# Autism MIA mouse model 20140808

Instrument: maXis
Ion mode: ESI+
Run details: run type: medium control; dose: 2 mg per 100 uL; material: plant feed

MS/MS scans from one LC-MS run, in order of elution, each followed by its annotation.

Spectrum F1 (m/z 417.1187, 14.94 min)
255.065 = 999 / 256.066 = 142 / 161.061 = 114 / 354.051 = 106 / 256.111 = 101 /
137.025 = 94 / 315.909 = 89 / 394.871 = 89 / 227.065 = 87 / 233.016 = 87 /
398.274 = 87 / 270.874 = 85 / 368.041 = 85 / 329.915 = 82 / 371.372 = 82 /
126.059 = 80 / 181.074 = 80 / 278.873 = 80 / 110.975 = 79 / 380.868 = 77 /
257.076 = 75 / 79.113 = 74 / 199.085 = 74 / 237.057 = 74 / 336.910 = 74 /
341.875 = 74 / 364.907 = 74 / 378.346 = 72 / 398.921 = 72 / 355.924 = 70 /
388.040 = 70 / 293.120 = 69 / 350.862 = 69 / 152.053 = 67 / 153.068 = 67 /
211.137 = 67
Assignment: Composition C21H21O9+; not identified further.

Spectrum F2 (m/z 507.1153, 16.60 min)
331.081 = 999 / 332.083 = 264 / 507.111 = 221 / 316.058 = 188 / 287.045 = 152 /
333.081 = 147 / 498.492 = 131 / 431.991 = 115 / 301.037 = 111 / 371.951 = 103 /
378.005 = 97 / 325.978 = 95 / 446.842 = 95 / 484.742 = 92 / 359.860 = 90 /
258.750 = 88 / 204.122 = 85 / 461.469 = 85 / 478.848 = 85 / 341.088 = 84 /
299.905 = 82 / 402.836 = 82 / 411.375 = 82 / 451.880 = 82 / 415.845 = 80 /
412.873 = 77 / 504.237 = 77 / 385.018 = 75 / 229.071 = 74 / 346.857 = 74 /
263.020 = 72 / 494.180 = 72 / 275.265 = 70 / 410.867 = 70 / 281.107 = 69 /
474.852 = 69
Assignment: Composition C23H23O13+; not identified further.

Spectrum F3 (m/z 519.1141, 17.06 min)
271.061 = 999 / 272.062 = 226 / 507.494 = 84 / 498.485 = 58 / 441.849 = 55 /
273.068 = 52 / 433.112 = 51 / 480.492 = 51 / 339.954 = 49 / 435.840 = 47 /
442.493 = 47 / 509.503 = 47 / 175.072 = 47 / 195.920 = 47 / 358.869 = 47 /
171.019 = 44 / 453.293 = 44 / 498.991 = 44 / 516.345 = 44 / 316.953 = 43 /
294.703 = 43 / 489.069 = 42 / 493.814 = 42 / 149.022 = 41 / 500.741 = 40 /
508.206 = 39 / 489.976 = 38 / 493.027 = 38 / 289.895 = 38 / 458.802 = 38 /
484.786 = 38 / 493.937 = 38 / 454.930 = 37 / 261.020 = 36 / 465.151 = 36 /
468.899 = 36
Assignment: Composition C24H23O13+; not identified further.
